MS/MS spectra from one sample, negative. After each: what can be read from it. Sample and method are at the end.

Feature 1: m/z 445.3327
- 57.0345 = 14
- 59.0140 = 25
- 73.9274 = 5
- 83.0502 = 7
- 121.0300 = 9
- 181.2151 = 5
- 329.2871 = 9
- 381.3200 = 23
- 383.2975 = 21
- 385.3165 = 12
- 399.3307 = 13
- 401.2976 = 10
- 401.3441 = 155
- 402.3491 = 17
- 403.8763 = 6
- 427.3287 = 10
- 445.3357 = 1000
The ion is C28H45O4-. Energy setting: 27.5.
Annotated peaks: 445.3357 C28H45O4- precursor; 401.3441 C27H45O2-; 383.2975 C26H39O2-; 121.0300 C7H5O2-; 83.0502 C5H7O-; 59.0140 C2H3O2-; 57.0345 C3H5O-

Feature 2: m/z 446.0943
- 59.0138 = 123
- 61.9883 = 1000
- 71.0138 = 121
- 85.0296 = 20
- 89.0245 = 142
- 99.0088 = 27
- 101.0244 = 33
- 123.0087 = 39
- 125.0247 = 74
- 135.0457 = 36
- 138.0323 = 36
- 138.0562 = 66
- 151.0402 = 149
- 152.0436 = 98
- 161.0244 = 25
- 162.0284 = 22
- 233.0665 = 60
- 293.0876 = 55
The ion is best explained as C17H20NO13-. Energy setting: 27.5.
Annotated peaks: 293.0876 C11H17O9-; 233.0665 C9H13O7-; 151.0402 C8H7O3-; 138.0562 C7H8NO2-; 125.0247 C6H5O3-; 89.0245 C3H5O3-; 71.0138 C3H3O2-; 59.0138 C2H3O2-

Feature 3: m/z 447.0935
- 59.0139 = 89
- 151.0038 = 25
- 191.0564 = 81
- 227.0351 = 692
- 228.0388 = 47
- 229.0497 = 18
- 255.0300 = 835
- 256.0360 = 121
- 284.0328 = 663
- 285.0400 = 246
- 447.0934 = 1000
[M-H]-, C21H20O11, O=c1c(OC2OC(CO)C(O)C(O)C2O)c(-c2ccc(O)cc2)oc2cc(O)cc(O)c12, Kaempferol-3-O-glucoside [level 2] Stereochemistry is not determined. Energy setting: 27.5.
Annotated peaks: 447.0934 C21H19O11- precursor; 284.0328 C15H8O6-•; 227.0351 C13H7O4-

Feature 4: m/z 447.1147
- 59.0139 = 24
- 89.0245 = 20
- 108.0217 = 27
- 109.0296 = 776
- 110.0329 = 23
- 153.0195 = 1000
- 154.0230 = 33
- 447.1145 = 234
C18H23O13-; most likely C18H24O13 as [M-H]-. No structure assigned. Energy setting: 27.5.
Annotated peaks: 447.1145 C18H23O13- precursor; 153.0195 C7H5O4-; 109.0296 C6H5O2-

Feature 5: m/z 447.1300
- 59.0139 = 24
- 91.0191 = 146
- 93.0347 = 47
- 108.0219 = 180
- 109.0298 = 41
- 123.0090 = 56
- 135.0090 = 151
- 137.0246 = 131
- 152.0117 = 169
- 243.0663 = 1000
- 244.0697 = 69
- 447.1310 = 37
C22H23O10-; most likely C22H24O10 as [M-H]-. No structure assigned. Energy setting: 27.5.
Annotated peaks: 447.1310 C22H23O10- precursor; 243.0663 C14H11O4-; 152.0117 C7H4O4-•; 137.0246 C7H5O3-; 109.0298 C6H5O2-; 108.0219 C6H4O2-•; 93.0347 C6H5O-

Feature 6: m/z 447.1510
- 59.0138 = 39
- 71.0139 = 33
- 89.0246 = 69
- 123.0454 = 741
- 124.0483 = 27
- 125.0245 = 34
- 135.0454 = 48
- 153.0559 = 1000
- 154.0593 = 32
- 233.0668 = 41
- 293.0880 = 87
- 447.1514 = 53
C19H27O12-; most likely C19H28O12 as [M-H]-. No structure assigned. Energy setting: 27.5.
Candidates for C19H28O12 [M-H]-, with the chance of each: 0.08 OCCc1ccc(OC2OC(COC3OCC(O)(CO)C3O)C(O)C(O)C2O)c(O)c1 (in silico); 0.06 OCCc1ccc(O)c(OC2OC(COC3OCC(O)(CO)C3O)C(O)C(O)C2O)c1; 0.86 none of these
Annotated peaks: 447.1514 C19H27O12- precursor; 293.0880 C11H17O9-; 233.0668 C9H13O7-; 153.0559 C8H9O3-; 135.0454 C8H7O2-; 123.0454 C7H7O2-; 89.0246 C3H5O3-

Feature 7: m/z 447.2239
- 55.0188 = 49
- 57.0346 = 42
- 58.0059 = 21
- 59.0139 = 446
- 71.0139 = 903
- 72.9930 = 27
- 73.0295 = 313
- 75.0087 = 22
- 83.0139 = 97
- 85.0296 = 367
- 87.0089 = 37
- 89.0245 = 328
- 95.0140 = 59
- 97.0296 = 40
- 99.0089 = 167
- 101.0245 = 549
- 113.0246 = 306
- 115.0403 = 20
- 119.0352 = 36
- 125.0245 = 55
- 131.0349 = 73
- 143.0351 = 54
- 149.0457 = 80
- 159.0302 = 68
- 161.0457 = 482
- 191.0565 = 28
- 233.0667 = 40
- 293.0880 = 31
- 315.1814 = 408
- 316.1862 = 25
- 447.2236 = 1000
C21H35O10-; most likely C21H36O10 as [M-H]-. No structure assigned. Energy setting: 27.5.
Annotated peaks: 447.2236 C21H35O10- precursor; 315.1814 C16H27O6-; 233.0667 C9H13O7-; 161.0457 C6H9O5-; 159.0302 C6H7O5-; 149.0457 C5H9O5-; 143.0351 C6H7O4-; 131.0349 C5H7O4-; 125.0245 C6H5O3-; 113.0246 C5H5O3-; 101.0245 C4H5O3-; 99.0089 C4H3O3-; 97.0296 C5H5O2-; 95.0140 C5H3O2-; 89.0245 C3H5O3-; 87.0089 C3H3O3-; 85.0296 C4H5O2-; 83.0139 C4H3O2-; 73.0295 C3H5O2-; 71.0139 C3H3O2-; 59.0139 C2H3O2-; 57.0346 C3H5O-; 55.0188 C3H3O-

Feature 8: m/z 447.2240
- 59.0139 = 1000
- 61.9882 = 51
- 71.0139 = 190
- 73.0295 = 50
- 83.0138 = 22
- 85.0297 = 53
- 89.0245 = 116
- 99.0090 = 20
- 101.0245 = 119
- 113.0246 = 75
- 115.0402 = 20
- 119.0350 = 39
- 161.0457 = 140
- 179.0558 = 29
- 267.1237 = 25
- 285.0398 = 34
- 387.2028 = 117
The ion is C21H35O10-. Energy setting: 27.5.
Annotated peaks: 387.2028 C19H31O8-; 161.0457 C6H9O5-; 113.0246 C5H5O3-; 101.0245 C4H5O3-; 89.0245 C3H5O3-; 85.0297 C4H5O2-; 73.0295 C3H5O2-; 71.0139 C3H3O2-; 59.0139 C2H3O2-

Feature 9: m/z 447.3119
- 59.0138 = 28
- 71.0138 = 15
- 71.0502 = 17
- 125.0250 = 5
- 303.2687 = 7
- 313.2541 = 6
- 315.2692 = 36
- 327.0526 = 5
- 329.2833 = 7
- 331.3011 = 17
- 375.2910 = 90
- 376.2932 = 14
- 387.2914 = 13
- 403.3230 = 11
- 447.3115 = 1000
The ion is C27H43O5-. Energy setting: 27.5.
Annotated peaks: 447.3115 C27H43O5- precursor; 403.3230 C26H43O3-; 387.2914 C25H39O3-; 375.2910 C24H39O3-; 331.3011 C23H39O-; 315.2692 C22H35O-; 313.2541 C22H33O-; 125.0250 C6H5O3-; 71.0502 C4H7O-; 71.0138 C3H3O2-; 59.0138 C2H3O2-

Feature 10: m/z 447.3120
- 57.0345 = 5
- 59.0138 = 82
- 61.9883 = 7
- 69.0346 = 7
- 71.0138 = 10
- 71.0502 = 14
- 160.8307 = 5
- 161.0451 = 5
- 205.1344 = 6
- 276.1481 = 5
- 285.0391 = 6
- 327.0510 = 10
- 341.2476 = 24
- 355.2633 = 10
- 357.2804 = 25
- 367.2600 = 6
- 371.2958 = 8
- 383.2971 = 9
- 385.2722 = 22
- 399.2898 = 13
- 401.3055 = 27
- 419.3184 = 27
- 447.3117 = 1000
The ion is C27H43O5-. Energy setting: 27.5.
Annotated peaks: 447.3117 C27H43O5- precursor; 419.3184 C26H43O4-; 383.2971 C26H39O2-; 371.2958 C25H39O2-; 357.2804 C24H37O2-; 161.0451 C6H9O5-; 71.0502 C4H7O-; 71.0138 C3H3O2-; 69.0346 C4H5O-; 59.0138 C2H3O2-; 57.0345 C3H5O-

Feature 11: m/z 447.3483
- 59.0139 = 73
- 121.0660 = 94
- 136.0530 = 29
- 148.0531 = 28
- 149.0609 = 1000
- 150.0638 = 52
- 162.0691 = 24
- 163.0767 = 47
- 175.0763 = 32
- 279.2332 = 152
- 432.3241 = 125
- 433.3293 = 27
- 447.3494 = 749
C28H47O4-; most likely C28H48O4 as [M-H]-. No structure assigned. Likely class: Prenol lipids. Energy setting: 27.5.
Annotated peaks: 447.3494 C28H47O4- precursor; 279.2332 C18H31O2-; 163.0767 C10H11O2-; 149.0609 C9H9O2-; 121.0660 C8H9O-; 59.0139 C2H3O2-

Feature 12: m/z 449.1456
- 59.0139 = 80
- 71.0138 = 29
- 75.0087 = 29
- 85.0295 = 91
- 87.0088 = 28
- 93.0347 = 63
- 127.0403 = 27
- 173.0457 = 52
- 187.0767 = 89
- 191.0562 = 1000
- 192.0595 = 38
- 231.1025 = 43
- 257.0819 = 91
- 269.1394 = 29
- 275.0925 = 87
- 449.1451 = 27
C22H25O10-; most likely C22H26O10 as [M-H]-. No structure assigned. Energy setting: 27.5.
Annotated peaks: 449.1451 C22H25O10- precursor; 275.0925 C15H15O5-; 257.0819 C15H13O4-; 231.1025 C14H15O3-; 191.0562 C7H11O6-; 187.0767 C12H11O2-; 173.0457 C7H9O5-; 93.0347 C6H5O-; 85.0295 C4H5O2-; 59.0139 C2H3O2-

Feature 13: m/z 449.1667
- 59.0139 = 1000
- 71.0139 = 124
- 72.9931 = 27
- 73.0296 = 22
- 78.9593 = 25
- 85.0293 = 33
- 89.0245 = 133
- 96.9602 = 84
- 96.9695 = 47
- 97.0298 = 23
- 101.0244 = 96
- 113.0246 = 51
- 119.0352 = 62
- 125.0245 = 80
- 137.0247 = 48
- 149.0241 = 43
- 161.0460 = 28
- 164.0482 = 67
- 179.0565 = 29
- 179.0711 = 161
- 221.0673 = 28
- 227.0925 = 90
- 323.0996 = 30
Ion formula probably C19H29O12-. Energy setting: 27.5.
Annotated peaks: 227.0925 C11H15O5-; 179.0711 C10H11O3-; 149.0241 C8H5O3-; 137.0247 C7H5O3-; 125.0245 C6H5O3-; 119.0352 C4H7O4-; 113.0246 C5H5O3-; 101.0244 C4H5O3-; 89.0245 C3H5O3-; 71.0139 C3H3O2-; 59.0139 C2H3O2-

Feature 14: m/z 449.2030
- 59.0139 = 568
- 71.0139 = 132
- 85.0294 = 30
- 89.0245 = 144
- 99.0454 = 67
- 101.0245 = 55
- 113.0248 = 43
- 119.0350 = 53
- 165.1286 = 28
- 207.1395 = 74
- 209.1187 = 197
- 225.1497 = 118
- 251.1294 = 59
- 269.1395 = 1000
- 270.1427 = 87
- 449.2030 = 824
The ion is C20H33O11-. Energy setting: 27.5.
Annotated peaks: 449.2030 C20H33O11- precursor; 269.1395 C14H21O5-; 251.1294 C14H19O4-; 225.1497 C13H21O3-; 209.1187 C12H17O3-; 207.1395 C13H19O2-; 119.0350 C4H7O4-; 113.0248 C5H5O3-; 101.0245 C4H5O3-; 99.0454 C5H7O2-; 89.0245 C3H5O3-; 71.0139 C3H3O2-; 59.0139 C2H3O2-

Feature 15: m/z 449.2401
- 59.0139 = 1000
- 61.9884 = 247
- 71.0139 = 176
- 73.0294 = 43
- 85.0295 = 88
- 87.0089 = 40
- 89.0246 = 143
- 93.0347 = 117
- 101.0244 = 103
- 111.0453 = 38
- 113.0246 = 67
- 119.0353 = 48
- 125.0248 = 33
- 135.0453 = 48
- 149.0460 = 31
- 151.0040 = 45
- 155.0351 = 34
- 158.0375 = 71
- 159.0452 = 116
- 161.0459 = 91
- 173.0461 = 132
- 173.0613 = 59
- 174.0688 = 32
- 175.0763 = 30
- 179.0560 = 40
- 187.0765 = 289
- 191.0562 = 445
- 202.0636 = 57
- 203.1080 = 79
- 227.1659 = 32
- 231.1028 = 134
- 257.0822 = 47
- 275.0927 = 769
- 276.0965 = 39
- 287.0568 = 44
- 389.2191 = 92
The ion is C21H37O10-. Energy setting: 27.5.
Annotated peaks: 389.2191 C19H33O8-; 231.1028 C14H15O3-; 203.1080 C13H15O2-; 191.0562 C7H11O6-; 187.0765 C12H11O2-; 179.0560 C6H11O6-; 173.0613 C11H9O2-; 173.0461 C7H9O5-; 161.0459 C6H9O5-; 159.0452 C10H7O2-; 135.0453 C8H7O2-; 119.0353 C4H7O4-; 113.0246 C5H5O3-; 101.0244 C4H5O3-; 93.0347 C6H5O-; 89.0246 C3H5O3-; 87.0089 C3H3O3-; 85.0295 C4H5O2-; 73.0294 C3H5O2-; 71.0139 C3H3O2-; 59.0139 C2H3O2-

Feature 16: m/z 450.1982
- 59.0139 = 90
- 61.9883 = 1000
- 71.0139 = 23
Precursor ion composition C19H32NO11-; no structure assigned. Energy setting: 27.5.
Annotated peaks: 59.0139 C2H3O2-

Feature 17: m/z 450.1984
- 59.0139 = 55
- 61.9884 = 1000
Formula only (level 4): ion C19H32NO11-; adduct uncertain. Energy setting: 27.5.
Annotated peaks: 59.0139 C2H3O2-

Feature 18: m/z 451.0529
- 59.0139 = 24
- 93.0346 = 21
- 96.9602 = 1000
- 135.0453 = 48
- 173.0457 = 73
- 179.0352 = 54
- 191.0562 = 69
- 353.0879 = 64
No confident match or formula. Energy setting: 27.5.

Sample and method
Organism listed for the study: Ilex latifolia
Mass spectrometer: Q Exactive
Project: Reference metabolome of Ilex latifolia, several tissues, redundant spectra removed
